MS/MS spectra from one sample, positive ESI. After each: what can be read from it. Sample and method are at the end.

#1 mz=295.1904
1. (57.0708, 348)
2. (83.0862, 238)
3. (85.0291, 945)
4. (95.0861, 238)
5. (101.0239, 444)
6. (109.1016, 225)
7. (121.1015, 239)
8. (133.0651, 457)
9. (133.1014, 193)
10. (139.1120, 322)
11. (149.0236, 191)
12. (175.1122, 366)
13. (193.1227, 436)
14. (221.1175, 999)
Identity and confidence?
Ion formula C17H27O4+; adduct and structure open. Confidence 0.99. Retention 246 s.
Assigned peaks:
57.0708 C4H9+
83.0862 C6H11+
85.0291 C4H5O2+
95.0861 C7H11+
101.0239 C4H5O3+
109.1016 C8H13+
121.1015 C9H13+
133.0651 C9H9O+
133.1014 C10H13+
139.1120 C9H15O+
149.0236 C8H5O3+
175.1122 C12H15O+
193.1227 C12H17O2+
221.1175 C13H17O3+ loss of C4H10O

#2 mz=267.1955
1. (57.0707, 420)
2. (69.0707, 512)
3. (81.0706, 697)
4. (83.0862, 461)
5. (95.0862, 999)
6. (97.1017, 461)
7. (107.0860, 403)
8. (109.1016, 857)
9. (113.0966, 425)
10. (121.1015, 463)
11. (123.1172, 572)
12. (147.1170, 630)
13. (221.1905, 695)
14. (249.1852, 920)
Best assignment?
Ion formula C16H27O3+; adduct and structure open. Confidence 1.00. Retention 249 s.
Assigned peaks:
57.0707 C4H9+
69.0707 C5H9+
81.0706 C6H9+
83.0862 C6H11+
95.0862 C7H11+
97.1017 C7H13+
107.0860 C8H11+
109.1016 C8H13+
113.0966 C7H13O+
121.1015 C9H13+
123.1172 C9H15+
147.1170 C11H15+
221.1905 C15H25O+ loss of CH2O2
249.1852 C16H25O2+ loss of H2O

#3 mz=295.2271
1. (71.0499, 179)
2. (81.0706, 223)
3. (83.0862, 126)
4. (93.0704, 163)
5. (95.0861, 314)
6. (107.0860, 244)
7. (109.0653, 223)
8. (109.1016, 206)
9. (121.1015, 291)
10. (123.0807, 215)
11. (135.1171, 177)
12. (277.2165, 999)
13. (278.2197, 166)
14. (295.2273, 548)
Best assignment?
Ion formula C18H31O3+; adduct and structure open. Confidence 1.00. Retention 250 s.
Assigned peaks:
71.0499 C4H7O+
81.0706 C6H9+
83.0862 C6H11+
93.0704 C7H9+
95.0861 C7H11+
107.0860 C8H11+
109.0653 C7H9O+
109.1016 C8H13+
121.1015 C9H13+
123.0807 C8H11O+
135.1171 C10H15+
277.2165 C18H29O2+ loss of H2O
295.2273 C18H31O3+ (precursor)

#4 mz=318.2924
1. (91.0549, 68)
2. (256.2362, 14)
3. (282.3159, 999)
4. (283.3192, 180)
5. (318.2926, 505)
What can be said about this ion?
Ion formula C19H41ClN+; adduct and structure open. Likely class: Organonitrogen compounds. Confidence 1.00. Retention 252 s.
Assigned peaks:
282.3159 C19H40N+ loss of HCl
318.2926 C19H41ClN+ (precursor)

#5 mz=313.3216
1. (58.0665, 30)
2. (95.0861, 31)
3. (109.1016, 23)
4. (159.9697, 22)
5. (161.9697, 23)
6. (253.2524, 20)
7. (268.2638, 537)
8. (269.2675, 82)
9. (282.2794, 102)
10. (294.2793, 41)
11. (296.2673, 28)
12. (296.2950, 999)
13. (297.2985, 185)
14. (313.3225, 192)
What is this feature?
Ion formula C19H41N2O+; adduct and structure open. Confidence 1.00. Retention 254 s.
Assigned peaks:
268.2638 C17H34NO+ loss of C2H7N
282.2794 C18H36NO+ loss of CH5N
296.2950 C19H38NO+ loss of NH3
313.3225 C19H41N2O+ (precursor)

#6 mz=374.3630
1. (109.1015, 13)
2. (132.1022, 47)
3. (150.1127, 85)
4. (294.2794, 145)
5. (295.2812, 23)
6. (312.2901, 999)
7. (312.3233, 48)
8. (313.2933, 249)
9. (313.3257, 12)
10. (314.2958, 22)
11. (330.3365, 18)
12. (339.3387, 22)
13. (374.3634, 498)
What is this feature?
Ion formula C22H48NO3+; adduct and structure open. Confidence 0.92. Retention 254 s.
Ranked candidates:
0.27 hexadecyl-tris(2-hydroxyethyl)azanium, CCCCCCCCCCCCCCCC[N+](CCO)(CCO)CCO as [M]+
0.04 2-[hexadecyl-[2-(2-hydroxyethoxy)ethyl]amino]ethanol, CCCCCCCCCCCCCCCCN(CCO)CCOCCO as [M+H]+
0.69 other
Assigned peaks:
132.1022 C6H14NO2+
150.1127 C6H16NO3+
294.2794 C19H36NO+ loss of C3H12O2
312.2901 C19H38NO2+ loss of C3H10O
374.3634 C22H48NO3+ (precursor)

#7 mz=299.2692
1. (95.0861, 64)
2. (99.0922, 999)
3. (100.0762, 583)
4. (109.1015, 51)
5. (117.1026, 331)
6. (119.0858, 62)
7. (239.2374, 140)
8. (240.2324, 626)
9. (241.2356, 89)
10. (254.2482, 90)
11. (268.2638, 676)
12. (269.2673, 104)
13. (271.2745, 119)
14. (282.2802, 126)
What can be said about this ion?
Ion C17H35N2O2+, likely [M+H]+ of C17H34N2O2; structure open. Confidence 0.90. Retention 257 s.
Ranked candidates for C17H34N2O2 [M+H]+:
0.08 CCCCCCCCCCCC(=O)NCCCN(C)C=O (in silico)
0.03 CCCCCCCCCCCC(=O)NCCCCNC=O (in silico)
0.89 other
Assigned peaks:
95.0861 C7H11+
99.0922 C5H11N2+
100.0762 C5H10NO+
109.1015 C8H13+
117.1026 C5H13N2O+
119.0858 C9H11+
239.2374 C16H31O+ loss of CH4N2O
240.2324 C15H30NO+ loss of C2H5NO
254.2482 C16H32NO+ loss of CH3NO
271.2745 C16H35N2O+ loss of CO

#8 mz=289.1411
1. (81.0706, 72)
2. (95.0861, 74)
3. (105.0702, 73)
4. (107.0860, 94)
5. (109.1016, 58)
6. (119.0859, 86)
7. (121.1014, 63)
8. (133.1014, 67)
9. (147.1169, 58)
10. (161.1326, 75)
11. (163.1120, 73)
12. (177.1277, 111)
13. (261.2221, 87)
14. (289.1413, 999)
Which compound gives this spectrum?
Ion C15H22NaO4+, likely [M+Na]+ of C15H22O4; structure open. Confidence 0.93. Retention 258 s.
Assigned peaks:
81.0706 C6H9+
95.0861 C7H11+
105.0702 C8H9+
107.0860 C8H11+
109.1016 C8H13+
119.0859 C9H11+
121.1014 C9H13+
133.1014 C10H13+
147.1169 C11H15+
161.1326 C12H17+
163.1120 C11H15O+
177.1277 C12H17O+
289.1413 C15H22NaO4+ (precursor)

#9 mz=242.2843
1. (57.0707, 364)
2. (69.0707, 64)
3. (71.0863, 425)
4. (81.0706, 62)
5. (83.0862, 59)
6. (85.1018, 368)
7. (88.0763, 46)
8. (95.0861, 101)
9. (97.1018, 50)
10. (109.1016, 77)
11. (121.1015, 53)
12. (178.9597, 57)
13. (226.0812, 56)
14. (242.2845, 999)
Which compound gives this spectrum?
Ion formula C16H36N+; adduct and structure open. Likely class: Organonitrogen compounds. Confidence 1.00. Retention 258 s.
Assigned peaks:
57.0707 C4H9+
69.0707 C5H9+
71.0863 C5H11+
83.0862 C6H11+
85.1018 C6H13+
97.1018 C7H13+
242.2845 C16H36N+ (precursor)

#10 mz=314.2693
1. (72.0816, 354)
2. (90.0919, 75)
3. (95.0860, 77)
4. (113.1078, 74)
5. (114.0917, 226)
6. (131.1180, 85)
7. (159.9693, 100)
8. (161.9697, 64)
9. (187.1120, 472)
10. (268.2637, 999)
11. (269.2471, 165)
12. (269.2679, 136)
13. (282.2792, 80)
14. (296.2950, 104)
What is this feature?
Ion formula C18H36NO3+; adduct and structure open. Confidence 1.00. Retention 259 s.
Assigned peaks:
95.0860 C7H11+
268.2637 C17H34NO+ loss of CH2O2
269.2471 C17H33O2+ loss of CH3NO

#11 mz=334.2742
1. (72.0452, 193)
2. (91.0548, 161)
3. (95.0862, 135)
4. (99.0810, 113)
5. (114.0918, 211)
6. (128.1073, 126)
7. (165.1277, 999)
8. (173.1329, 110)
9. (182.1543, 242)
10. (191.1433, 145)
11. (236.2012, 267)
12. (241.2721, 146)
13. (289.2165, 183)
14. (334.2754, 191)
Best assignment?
Ion formula probably C21H36NO2+. Confidence 0.63. Retention 260 s.
Assigned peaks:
72.0452 C3H6NO+
91.0548 C7H7+
95.0862 C7H11+
99.0810 C6H11O+
114.0918 C6H12NO+
128.1073 C7H14NO+
165.1277 C11H17O+
173.1329 C13H17+
182.1543 C11H20NO+
191.1433 C13H19O+
236.2012 C15H26NO+ loss of C6H10O
289.2165 C19H29O2+ loss of C2H7N
334.2754 C21H36NO2+ (precursor)

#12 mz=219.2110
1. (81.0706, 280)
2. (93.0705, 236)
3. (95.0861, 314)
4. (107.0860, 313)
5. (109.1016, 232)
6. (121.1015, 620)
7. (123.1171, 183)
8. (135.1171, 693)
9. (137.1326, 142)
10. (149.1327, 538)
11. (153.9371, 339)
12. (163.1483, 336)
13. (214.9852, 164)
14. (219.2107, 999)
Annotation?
Ion formula C16H27+; adduct and structure open. Confidence 1.00. Retention 261 s.
Assigned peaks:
81.0706 C6H9+
93.0705 C7H9+
95.0861 C7H11+
107.0860 C8H11+
109.1016 C8H13+
121.1015 C9H13+ loss of C7H14
123.1171 C9H15+ loss of C7H12
135.1171 C10H15+ loss of C6H12
137.1326 C10H17+ loss of C6H10
149.1327 C11H17+ loss of C5H10
163.1483 C12H19+ loss of C4H8
219.2107 C16H27+ (precursor)

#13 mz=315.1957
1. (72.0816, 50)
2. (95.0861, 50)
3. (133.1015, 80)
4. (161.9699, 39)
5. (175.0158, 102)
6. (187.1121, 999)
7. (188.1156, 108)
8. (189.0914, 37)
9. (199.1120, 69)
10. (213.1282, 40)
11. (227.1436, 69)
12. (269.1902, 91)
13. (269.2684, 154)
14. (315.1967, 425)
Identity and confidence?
Formula C20H26O3, ion [M+H]+. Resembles 1,4a-dimethyl-9-oxo-7-propan-2-yl-3,4,10,10a-tetrahydro-2H-phenanthrene-1-carboxylic acid (CC(C)c1ccc2c(c1)C(=O)CC1C(C)(C(=O)O)CCCC21C) but not peak for peak; possibly an isomer. Belongs to Lipids and lipid-like molecules > Prenol lipids. Retention 262 s.
Assigned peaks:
187.1121 C13H15O+
199.1120 C14H15O+
213.1282 C15H17O+
227.1436 C16H19O+ loss of C4H8O2
269.1902 C19H25O+ loss of CH2O2
315.1967 C20H27O3+ (precursor)

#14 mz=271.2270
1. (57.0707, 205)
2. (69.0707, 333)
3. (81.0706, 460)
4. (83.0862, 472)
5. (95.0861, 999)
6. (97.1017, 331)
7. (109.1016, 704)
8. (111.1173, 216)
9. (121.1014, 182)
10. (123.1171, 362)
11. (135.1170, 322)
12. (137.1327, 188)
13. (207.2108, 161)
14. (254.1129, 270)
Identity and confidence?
Ion formula C16H31O3+; adduct and structure open. Confidence 0.99. Retention 262 s.
Assigned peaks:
57.0707 C4H9+
69.0707 C5H9+
81.0706 C6H9+
83.0862 C6H11+
95.0861 C7H11+
97.1017 C7H13+
109.1016 C8H13+
111.1173 C8H15+
121.1014 C9H13+
123.1171 C9H15+
135.1170 C10H15+
137.1327 C10H17+
207.2108 C15H27+ loss of CH2O2 + H2O

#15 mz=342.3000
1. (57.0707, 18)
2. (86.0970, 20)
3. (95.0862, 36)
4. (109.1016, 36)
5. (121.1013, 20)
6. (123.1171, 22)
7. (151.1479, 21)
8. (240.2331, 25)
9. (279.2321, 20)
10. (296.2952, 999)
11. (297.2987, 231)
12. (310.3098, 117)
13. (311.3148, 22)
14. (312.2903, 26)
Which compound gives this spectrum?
Ion C20H40NO3+, likely [M+H]+ of C20H39NO3; structure open. Confidence 0.72. Retention 264 s.
Assigned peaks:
296.2952 C19H38NO+ loss of CH2O2

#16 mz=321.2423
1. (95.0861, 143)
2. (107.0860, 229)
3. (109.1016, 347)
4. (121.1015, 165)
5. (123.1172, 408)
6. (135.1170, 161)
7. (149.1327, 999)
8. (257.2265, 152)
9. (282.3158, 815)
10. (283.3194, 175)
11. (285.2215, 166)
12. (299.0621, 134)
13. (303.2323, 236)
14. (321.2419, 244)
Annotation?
Ion C20H33O3+, likely [M+H]+ of C20H32O3; structure open. Confidence 0.94. Retention 266 s.
Assigned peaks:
95.0861 C7H11+
107.0860 C8H11+
109.1016 C8H13+
121.1015 C9H13+
123.1172 C9H15+
135.1170 C10H15+
149.1327 C11H17+
257.2265 C19H29+ loss of CH2O2 + H2O
285.2215 C20H29O+ loss of 2 H2O
303.2323 C20H31O2+ loss of H2O
321.2419 C20H33O3+ (precursor)

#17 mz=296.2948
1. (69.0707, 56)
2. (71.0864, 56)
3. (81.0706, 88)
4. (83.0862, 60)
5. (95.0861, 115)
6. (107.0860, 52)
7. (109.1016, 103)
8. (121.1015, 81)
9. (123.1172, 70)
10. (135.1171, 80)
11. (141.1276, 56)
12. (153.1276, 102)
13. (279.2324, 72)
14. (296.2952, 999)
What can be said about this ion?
Ion formula C19H38NO+; adduct and structure open. Possibly formed in the source. Confidence 0.96. Retention 268 s.
Assigned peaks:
69.0707 C5H9+
71.0864 C5H11+
81.0706 C6H9+
83.0862 C6H11+
95.0861 C7H11+
107.0860 C8H11+
109.1016 C8H13+
121.1015 C9H13+
123.1172 C9H15+
135.1171 C10H15+
141.1276 C9H17O+
153.1276 C10H17O+
296.2952 C19H38NO+ (precursor)

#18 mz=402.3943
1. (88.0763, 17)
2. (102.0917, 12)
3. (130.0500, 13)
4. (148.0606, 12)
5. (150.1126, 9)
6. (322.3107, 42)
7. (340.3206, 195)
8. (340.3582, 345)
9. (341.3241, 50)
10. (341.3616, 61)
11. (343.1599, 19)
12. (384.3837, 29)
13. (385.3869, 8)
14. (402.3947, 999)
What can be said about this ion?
Ion formula probably C24H52NO3+. Confidence 0.60. Retention 271 s.
Ranked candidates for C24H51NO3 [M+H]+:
0.15 2-[2-(2-hydroxyethoxy)ethyl-octadecylamino]ethanol, CCCCCCCCCCCCCCCCCCN(CCO)CCOCCO
0.85 other
Assigned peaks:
88.0763 C4H10NO+
322.3107 C21H40NO+ loss of C3H12O2
340.3206 C21H42NO2+ loss of C3H10O
340.3582 C22H46NO+ loss of C2H6O2
384.3837 C24H50NO2+ loss of H2O
402.3947 C24H52NO3+ (precursor)

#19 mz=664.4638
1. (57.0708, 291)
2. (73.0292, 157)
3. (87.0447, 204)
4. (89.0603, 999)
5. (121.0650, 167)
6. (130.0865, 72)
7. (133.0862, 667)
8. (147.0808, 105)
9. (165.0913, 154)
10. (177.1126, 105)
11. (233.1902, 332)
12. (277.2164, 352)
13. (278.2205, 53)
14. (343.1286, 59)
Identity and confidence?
Ion formula C34H66NO11+; adduct and structure open. Confidence 1.00. Retention 274 s.
Assigned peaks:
57.0708 C4H9+
73.0292 C3H5O2+
87.0447 C4H7O2+
89.0603 C4H9O2+
121.0650 C8H9O+
133.0862 C6H13O3+
147.0808 C10H11O+
165.0913 C10H13O2+
177.1126 C8H17O4+
233.1902 C16H25O+
277.2164 C18H29O2+

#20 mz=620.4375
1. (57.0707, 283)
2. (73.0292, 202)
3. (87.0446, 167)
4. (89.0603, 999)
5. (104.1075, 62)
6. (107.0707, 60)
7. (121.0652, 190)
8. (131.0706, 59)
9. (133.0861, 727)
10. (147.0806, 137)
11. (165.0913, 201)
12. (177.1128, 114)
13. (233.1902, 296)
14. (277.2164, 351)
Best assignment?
Ion formula C32H62NO10+; adduct and structure open. Confidence 1.00. Retention 276 s.
Assigned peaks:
57.0707 C4H9+
73.0292 C3H5O2+
87.0446 C4H7O2+
89.0603 C4H9O2+
107.0707 C4H11O3+
121.0652 C8H9O+
131.0706 C6H11O3+
133.0861 C6H13O3+
147.0806 C10H11O+
165.0913 C10H13O2+
177.1128 C8H17O4+
233.1902 C16H25O+
277.2164 C18H29O2+

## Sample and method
Mass spectrometer: Q Exactive Plus
Run type: pooled QC
Data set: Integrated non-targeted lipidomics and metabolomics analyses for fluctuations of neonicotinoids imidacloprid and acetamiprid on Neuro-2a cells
